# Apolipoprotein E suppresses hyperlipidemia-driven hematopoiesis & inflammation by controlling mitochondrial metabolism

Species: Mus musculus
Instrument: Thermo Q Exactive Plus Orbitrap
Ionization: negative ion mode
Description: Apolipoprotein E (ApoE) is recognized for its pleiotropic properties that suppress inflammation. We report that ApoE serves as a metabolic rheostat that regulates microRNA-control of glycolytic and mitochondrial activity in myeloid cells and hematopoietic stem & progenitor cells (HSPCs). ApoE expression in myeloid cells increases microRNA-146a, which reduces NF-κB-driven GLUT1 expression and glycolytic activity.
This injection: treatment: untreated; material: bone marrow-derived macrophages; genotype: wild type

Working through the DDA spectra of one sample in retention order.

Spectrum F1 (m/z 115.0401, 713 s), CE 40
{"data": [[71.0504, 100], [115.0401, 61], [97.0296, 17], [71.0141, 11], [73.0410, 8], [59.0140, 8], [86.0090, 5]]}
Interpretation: Likely formula C5H8O3 ([M-H]-, ion C5H7O3-).
Assigned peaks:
- 59.0140 C2H3O2-
- 71.0141 C3H3O2-
- 71.0504 C4H7O-
- 97.0296 C5H5O2-
- 115.0401 C5H7O3- (precursor)
Ranked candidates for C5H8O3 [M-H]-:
- 0.12 5-oxopentanoate, O=CCCCC(=O)O
- 0.05 4-hydroxypent-3-enoic acid, CC(O)=CCC(=O)O
- 0.83 none of these

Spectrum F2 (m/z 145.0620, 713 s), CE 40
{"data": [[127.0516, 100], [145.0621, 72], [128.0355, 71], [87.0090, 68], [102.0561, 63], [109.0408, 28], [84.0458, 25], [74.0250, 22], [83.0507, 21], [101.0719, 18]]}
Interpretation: The ion is C5H9N2O3-.
Assigned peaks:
- 74.0250 C2H4NO2-
- 84.0458 C4H6NO-
- 87.0090 C3H3O3-
- 101.0719 C4H9N2O-
- 102.0561 C4H8NO2-
- 109.0408 C5H5N2O-
- 127.0516 C5H7N2O2-
- 128.0355 C5H6NO3-
- 145.0621 C5H9N2O3- (precursor)

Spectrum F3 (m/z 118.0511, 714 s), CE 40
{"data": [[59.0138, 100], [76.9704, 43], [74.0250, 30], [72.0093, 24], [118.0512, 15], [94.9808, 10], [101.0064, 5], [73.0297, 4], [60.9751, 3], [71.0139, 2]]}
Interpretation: Likely formula C4H9NO3 ([M-H]-, ion C4H8NO3-).
Assigned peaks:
- 59.0138 C2H3O2-
- 72.0093 C2H2NO2-
- 73.0297 C3H5O2-
- 74.0250 C2H4NO2-
- 118.0512 C4H8NO3- (precursor)
Ranked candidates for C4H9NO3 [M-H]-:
- 0.38 .gamma.-Amino-.beta.-hydroxybutyric acid, NCC(O)CC(=O)O
- 0.11 threonine, CC(O)C(N)C(=O)O
- 0.05 N-ethoxy-N-hydroxyacetamide, CCON(O)C(C)=O
- 0.03 N-hydroxy-N-(2-hydroxyethyl)acetamide, CC(=O)N(O)CCO
- 0.43 none of these

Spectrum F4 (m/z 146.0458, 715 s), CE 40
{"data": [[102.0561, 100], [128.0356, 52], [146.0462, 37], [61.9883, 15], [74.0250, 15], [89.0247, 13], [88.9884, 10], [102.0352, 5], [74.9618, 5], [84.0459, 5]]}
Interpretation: The ion is C5H8NO4-.
Assigned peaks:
- 74.0250 C2H4NO2-
- 84.0459 C4H6NO-
- 88.9884 C2HO4-
- 89.0247 C3H5O3-
- 102.0561 C4H8NO2-
- 128.0356 C5H6NO3-
- 146.0462 C5H8NO4- (precursor)

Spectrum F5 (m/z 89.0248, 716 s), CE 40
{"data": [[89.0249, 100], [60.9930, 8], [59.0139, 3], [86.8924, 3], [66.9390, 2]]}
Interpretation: The ion is C3H5O3-. Possibly formed in the source.
Assigned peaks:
- 59.0139 C2H3O2-
- 60.9930 CHO3-
- 89.0249 C3H5O3- (precursor)

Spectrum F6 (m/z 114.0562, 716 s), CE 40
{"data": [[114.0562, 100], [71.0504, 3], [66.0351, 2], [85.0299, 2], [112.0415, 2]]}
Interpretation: The ion is C5H8NO2-.
Assigned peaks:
- 66.0351 C4H4N-
- 71.0504 C4H7O-
- 85.0299 C4H5O2-
- 114.0562 C5H8NO2- (precursor)

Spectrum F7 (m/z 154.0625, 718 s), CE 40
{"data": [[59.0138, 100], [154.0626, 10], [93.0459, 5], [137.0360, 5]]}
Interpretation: The ion is C6H8N3O2-. Likely class: Carboxylic acids and derivatives.
Assigned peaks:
- 59.0138 C2H3O2-
- 93.0459 C5H5N2-
- 137.0360 C6H5N2O2-
- 154.0626 C6H8N3O2- (precursor)

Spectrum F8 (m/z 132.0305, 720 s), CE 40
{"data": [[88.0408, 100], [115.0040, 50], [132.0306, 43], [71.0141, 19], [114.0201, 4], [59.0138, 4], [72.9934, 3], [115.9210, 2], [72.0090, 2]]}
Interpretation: Best structure, with high confidence: Aspartic acid, NC(CC(=O)O)C(=O)O (C4H7NO4, [M-H]-).
Assigned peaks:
- 71.0141 C3H3O2-
- 88.0408 C3H6NO2-
- 114.0201 C4H4NO3-
- 115.0040 C4H3O4-
- 132.0306 C4H6NO4- (precursor)
Ranked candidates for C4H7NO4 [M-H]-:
- 0.94 Aspartic acid, NC(CC(=O)O)C(=O)O
- 0.06 none of these

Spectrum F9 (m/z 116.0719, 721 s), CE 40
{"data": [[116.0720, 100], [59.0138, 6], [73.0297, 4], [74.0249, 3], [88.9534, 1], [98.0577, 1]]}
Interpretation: The ion is C5H10NO2-.
Assigned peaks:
- 59.0138 C2H3O2-
- 73.0297 C3H5O2-
- 74.0249 C2H4NO2-
- 116.0720 C5H10NO2- (precursor)

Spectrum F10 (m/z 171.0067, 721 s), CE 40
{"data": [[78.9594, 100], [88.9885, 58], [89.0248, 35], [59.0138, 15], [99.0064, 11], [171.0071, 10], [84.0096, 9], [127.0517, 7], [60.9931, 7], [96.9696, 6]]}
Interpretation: The ion is C3H8O6P-.
Assigned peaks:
- 59.0138 C2H3O2-
- 60.9931 CHO3-
- 78.9594 O3P-
- 89.0248 C3H5O3-
- 96.9696 H2O4P-
- 171.0071 C3H8O6P- (precursor)

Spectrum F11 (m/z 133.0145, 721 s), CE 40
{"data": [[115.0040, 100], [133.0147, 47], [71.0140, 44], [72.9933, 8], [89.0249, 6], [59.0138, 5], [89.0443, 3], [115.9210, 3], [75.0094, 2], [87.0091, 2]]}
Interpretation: C4H6O5, seen as [M-H]-. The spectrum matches Malic acid, O=C(O)CC(O)C(=O)O (MSI level 2). Stereochemistry is not determined.
Assigned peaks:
- 71.0140 C3H3O2-
- 72.9933 C2HO3-
- 87.0091 C3H3O3-
- 89.0249 C3H5O3-
- 115.0040 C4H3O4-
- 133.0147 C4H5O5- (precursor)

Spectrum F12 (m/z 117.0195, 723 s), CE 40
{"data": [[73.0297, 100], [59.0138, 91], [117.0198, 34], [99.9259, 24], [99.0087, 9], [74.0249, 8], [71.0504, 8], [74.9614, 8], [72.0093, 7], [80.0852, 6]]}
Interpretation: The ion is C4H5O4-.
Assigned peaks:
- 59.0138 C2H3O2-
- 73.0297 C3H5O2-
- 99.0087 C4H3O3-
- 117.0198 C4H5O4- (precursor)

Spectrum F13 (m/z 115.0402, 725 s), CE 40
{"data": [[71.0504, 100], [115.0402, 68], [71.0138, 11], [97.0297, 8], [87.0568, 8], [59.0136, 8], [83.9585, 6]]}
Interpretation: Likely formula C5H8O3 ([M-H]-, ion C5H7O3-).
Assigned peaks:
- 59.0136 C2H3O2-
- 71.0138 C3H3O2-
- 71.0504 C4H7O-
- 97.0297 C5H5O2-
- 115.0402 C5H7O3- (precursor)
Ranked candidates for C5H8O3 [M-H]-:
- 0.17 Levulinic acid, CC(=O)CCC(=O)O
- 0.15 5-oxopentanoate, O=CCCCC(=O)O
- 0.68 none of these

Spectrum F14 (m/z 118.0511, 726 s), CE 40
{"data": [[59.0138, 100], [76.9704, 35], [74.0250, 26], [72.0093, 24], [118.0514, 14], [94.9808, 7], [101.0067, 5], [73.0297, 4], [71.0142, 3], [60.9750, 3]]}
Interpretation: Likely formula C4H9NO3 ([M-H]-, ion C4H8NO3-).
Assigned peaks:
- 59.0138 C2H3O2-
- 72.0093 C2H2NO2-
- 73.0297 C3H5O2-
- 74.0250 C2H4NO2-
- 118.0514 C4H8NO3- (precursor)
Ranked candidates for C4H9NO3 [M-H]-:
- 0.38 .gamma.-Amino-.beta.-hydroxybutyric acid, NCC(O)CC(=O)O
- 0.11 threonine, CC(O)C(N)C(=O)O
- 0.05 N-ethoxy-N-hydroxyacetamide, CCON(O)C(C)=O
- 0.03 N-hydroxy-N-(2-hydroxyethyl)acetamide, CC(=O)N(O)CCO
- 0.43 none of these

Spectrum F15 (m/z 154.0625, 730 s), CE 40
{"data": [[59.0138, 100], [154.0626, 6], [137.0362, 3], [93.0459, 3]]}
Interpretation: The ion is C6H8N3O2-. Likely class: Carboxylic acids and derivatives.
Assigned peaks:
- 59.0138 C2H3O2-
- 154.0626 C6H8N3O2- (precursor)

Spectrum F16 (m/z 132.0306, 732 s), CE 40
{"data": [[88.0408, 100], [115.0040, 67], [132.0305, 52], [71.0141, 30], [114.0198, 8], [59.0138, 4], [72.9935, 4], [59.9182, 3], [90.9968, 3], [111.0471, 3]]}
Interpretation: Best structure, with high confidence: Aspartic acid, NC(CC(=O)O)C(=O)O (C4H7NO4, [M-H]-).
Assigned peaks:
- 59.0138 C2H3O2- acetate or sugar cross-ring ion
- 71.0141 C3H3O2-
- 88.0408 C3H6NO2-
- 114.0198 C4H4NO3-
- 115.0040 C4H3O4-
- 132.0305 C4H6NO4- (precursor)
Ranked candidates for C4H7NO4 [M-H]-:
- 0.94 Aspartic acid, NC(CC(=O)O)C(=O)O
- 0.06 none of these

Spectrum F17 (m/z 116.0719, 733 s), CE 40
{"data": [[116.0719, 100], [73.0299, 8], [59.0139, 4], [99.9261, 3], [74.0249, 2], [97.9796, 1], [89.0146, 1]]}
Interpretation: The ion is C5H10NO2-.
Assigned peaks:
- 59.0139 C2H3O2-
- 73.0299 C3H5O2-
- 74.0249 C2H4NO2-
- 116.0719 C5H10NO2- (precursor)

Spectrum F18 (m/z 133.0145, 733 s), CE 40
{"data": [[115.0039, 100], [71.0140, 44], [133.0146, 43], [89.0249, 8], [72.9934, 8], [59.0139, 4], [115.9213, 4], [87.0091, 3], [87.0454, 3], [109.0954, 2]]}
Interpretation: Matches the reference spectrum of Malic acid. Formula C4H6O5, ion [M-H]-, structure OC(=O)C(O)CC(=O)O.
Assigned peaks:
- 71.0140 C3H3O2-
- 72.9934 C2HO3-
- 87.0091 C3H3O3-
- 89.0249 C3H5O3-
- 115.0039 C4H3O4-
- 133.0146 C4H5O5- (precursor)

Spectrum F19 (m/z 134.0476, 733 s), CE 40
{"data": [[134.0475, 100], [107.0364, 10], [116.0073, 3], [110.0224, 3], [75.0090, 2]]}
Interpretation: The ion is C5H4N5-.
Assigned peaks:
- 107.0364 C4H3N4-
- 134.0475 C5H4N5- (precursor)

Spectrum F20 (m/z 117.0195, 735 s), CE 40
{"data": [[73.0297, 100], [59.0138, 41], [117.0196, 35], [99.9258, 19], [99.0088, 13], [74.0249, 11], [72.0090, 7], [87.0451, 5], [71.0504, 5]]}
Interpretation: The ion is C4H5O4-.
Assigned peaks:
- 59.0138 C2H3O2-
- 73.0297 C3H5O2-
- 99.0088 C4H3O3-
- 117.0196 C4H5O4- (precursor)

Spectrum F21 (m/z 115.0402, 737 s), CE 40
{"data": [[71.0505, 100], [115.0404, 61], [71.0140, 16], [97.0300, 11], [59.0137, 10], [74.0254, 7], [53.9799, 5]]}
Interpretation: Likely formula C5H8O3 ([M-H]-, ion C5H7O3-).
Assigned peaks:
- 59.0137 C2H3O2-
- 71.0140 C3H3O2-
- 71.0505 C4H7O-
- 97.0300 C5H5O2-
- 115.0404 C5H7O3- (precursor)
Ranked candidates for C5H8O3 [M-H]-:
- 0.18 Levulinic acid, CC(=O)CCC(=O)O
- 0.15 5-oxopentanoate, O=CCCCC(=O)O
- 0.67 none of these

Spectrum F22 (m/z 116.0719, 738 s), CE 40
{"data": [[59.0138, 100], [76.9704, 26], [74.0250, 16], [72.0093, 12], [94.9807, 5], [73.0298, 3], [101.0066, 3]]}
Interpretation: The ion is C5H10NO2-.
Assigned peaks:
- 59.0138 C2H3O2-
- 72.0093 C2H2NO2-
- 74.0250 C2H4NO2-

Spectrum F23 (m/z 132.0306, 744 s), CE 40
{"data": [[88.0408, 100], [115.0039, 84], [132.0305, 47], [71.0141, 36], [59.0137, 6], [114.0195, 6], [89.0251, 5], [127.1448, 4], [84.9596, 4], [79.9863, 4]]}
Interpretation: Best structure, with high confidence: Aspartic acid, NC(CC(=O)O)C(=O)O (C4H7NO4, [M-H]-).
Assigned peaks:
- 59.0137 C2H3O2- acetate or sugar cross-ring ion
- 71.0141 C3H3O2-
- 88.0408 C3H6NO2-
- 89.0251 C3H5O3-
- 114.0195 C4H4NO3-
- 115.0039 C4H3O4-
- 132.0305 C4H6NO4- (precursor)
Ranked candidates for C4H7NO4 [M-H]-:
- 0.94 Aspartic acid, NC(CC(=O)O)C(=O)O
- 0.06 none of these

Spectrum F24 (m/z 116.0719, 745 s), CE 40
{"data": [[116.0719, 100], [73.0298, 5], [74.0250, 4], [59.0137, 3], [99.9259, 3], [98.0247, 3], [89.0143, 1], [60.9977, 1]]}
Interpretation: The ion is C5H10NO2-. Likely class: Carboxylic acids and derivatives.
Assigned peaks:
- 59.0137 C2H3O2-
- 73.0298 C3H5O2-
- 74.0250 C2H4NO2-
- 116.0719 C5H10NO2- (precursor)

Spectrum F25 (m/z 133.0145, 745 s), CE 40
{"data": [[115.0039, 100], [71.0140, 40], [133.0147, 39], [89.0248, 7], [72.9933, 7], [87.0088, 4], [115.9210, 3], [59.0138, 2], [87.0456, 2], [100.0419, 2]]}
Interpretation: Putatively Malic acid (C4H6O5, [M-H]-): O=C(O)CC(O)C(=O)O.
Assigned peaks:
- 71.0140 C3H3O2-
- 72.9933 C2HO3-
- 87.0088 C3H3O3-
- 89.0248 C3H5O3-
- 115.0039 C4H3O4-
- 133.0147 C4H5O5- (precursor)

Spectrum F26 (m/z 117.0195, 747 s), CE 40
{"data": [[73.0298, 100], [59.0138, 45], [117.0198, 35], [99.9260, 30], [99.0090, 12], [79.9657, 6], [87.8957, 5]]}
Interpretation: The ion is C4H5O4-.
Assigned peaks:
- 59.0138 C2H3O2-
- 73.0298 C3H5O2-
- 99.0090 C4H3O3-
- 117.0198 C4H5O4- (precursor)

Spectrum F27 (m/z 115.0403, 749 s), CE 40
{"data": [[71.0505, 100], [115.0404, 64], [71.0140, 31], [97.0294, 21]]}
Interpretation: Likely formula C5H8O3 ([M-H]-, ion C5H7O3-).
Assigned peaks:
- 71.0140 C3H3O2-
- 71.0505 C4H7O-
- 97.0294 C5H5O2-
- 115.0404 C5H7O3- (precursor)
Ranked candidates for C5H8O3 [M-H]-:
- 0.18 Levulinic acid, CC(=O)CCC(=O)O
- 0.15 5-oxopentanoate, O=CCCCC(=O)O
- 0.67 none of these

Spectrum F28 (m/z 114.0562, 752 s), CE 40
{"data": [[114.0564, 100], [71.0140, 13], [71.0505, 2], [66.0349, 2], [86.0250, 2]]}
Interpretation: Likely formula C5H9NO2 ([M-H]-, ion C5H8NO2-).
Assigned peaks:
- 66.0349 C4H4N-
- 71.0140 C3H3O2-
- 71.0505 C4H7O-
- 86.0250 C3H4NO2-
- 114.0564 C5H8NO2- (precursor)
Ranked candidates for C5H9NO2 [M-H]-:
- 0.07 3-aminocyclobutane-1-carboxylic acid, NC1CC(C(=O)O)C1
- 0.05 4-methylazetidine-2-carboxylic acid, CC1CC(C(=O)O)N1
- 0.04 1-methylazetidine-2-carboxylic acid, CN1CCC1C(=O)O
- 0.04 2-aminocyclobutane-1-carboxylic acid, NC1CCC1C(=O)O
- 0.80 none of these

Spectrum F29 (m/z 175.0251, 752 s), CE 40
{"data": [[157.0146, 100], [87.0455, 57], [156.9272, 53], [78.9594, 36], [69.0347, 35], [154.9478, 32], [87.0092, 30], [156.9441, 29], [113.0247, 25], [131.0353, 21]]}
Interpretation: The ion is C6H7O6-.
Assigned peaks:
- 69.0347 C4H5O-
- 87.0092 C3H3O3-
- 87.0455 C4H7O2-
- 113.0247 C5H5O3-
- 131.0353 C5H7O4-
- 157.0146 C6H5O5-

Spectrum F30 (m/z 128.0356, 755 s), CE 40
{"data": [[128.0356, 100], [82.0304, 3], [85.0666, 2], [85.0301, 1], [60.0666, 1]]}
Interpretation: The ion is C5H6NO3-.
Assigned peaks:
- 82.0304 C4H4NO-
- 85.0301 C4H5O2-
- 128.0356 C5H6NO3- (precursor)

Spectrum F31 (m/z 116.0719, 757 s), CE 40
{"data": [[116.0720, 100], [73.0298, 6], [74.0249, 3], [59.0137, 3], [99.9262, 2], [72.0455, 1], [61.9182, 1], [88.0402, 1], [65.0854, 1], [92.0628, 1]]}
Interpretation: The ion is C5H10NO2-.
Assigned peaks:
- 59.0137 C2H3O2-
- 72.0455 C3H6NO-
- 73.0298 C3H5O2-
- 74.0249 C2H4NO2-
- 88.0402 C3H6NO2-
- 116.0720 C5H10NO2- (precursor)

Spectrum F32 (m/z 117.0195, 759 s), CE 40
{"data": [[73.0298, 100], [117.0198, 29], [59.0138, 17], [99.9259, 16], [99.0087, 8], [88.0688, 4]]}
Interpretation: The ion is C4H5O4-.
Assigned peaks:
- 59.0138 C2H3O2-
- 73.0298 C3H5O2-
- 99.0087 C4H3O3-
- 117.0198 C4H5O4- (precursor)

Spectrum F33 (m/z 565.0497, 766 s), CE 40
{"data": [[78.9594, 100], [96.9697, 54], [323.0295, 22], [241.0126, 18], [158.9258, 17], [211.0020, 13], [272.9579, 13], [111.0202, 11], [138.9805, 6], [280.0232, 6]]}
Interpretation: [M-H]- of Uridine diphosphate glucose (C15H24N2O17P2); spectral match. O=c1nc(O)ccn1C1OC(COP(=O)(O)OP(=O)(O)OC2OC(CO)C(O)C(O)C2O)C(O)C1O Stereochemistry is not determined.
Assigned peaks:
- 78.9594 O3P-
- 96.9697 H2O4P-
- 111.0202 C4H3N2O2-
- 138.9805 C2H4O5P-
- 211.0020 C5H8O7P-
- 241.0126 C6H10O8P-
- 280.0232 C8H11NO8P-

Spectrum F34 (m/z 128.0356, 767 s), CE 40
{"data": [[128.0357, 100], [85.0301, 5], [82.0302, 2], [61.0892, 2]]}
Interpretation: The ion is C5H6NO3-.
Assigned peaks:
- 82.0302 C4H4NO-
- 85.0301 C4H5O2-
- 128.0357 C5H6NO3- (precursor)

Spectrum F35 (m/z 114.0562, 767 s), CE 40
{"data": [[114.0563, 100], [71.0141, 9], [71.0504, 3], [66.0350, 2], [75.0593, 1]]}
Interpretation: Likely formula C5H9NO2 ([M-H]-, ion C5H8NO2-).
Assigned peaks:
- 66.0350 C4H4N-
- 71.0141 C3H3O2-
- 71.0504 C4H7O-
- 114.0563 C5H8NO2- (precursor)
Ranked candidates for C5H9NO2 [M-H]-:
- 0.10 3-aminocyclobutane-1-carboxylic acid, NC1CC(C(=O)O)C1
- 0.05 4-methylazetidine-2-carboxylic acid, CC1CC(C(=O)O)N1
- 0.85 none of these

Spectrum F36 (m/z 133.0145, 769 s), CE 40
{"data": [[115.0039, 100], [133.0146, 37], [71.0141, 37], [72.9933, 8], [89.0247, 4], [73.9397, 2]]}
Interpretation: The ion is C4H5O5-.
Assigned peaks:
- 71.0141 C3H3O2-
- 72.9933 C2HO3-
- 89.0247 C3H5O3-
- 115.0039 C4H3O4-
- 133.0146 C4H5O5- (precursor)

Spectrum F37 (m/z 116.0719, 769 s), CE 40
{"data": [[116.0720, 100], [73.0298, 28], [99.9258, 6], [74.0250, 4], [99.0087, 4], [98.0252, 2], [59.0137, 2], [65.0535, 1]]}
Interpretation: The ion is C5H10NO2-.
Assigned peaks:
- 59.0137 C2H3O2-
- 73.0298 C3H5O2-
- 74.0250 C2H4NO2-
- 116.0720 C5H10NO2- (precursor)

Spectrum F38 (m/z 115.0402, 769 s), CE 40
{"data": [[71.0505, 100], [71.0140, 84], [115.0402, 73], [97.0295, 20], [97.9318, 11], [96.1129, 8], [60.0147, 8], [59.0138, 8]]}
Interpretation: Likely formula C5H8O3 ([M-H]-, ion C5H7O3-).
Assigned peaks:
- 59.0138 C2H3O2-
- 71.0140 C3H3O2-
- 71.0505 C4H7O-
- 97.0295 C5H5O2-
- 115.0402 C5H7O3- (precursor)
Ranked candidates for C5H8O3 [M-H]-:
- 0.27 5-oxopentanoate, O=CCCCC(=O)O
- 0.73 none of these
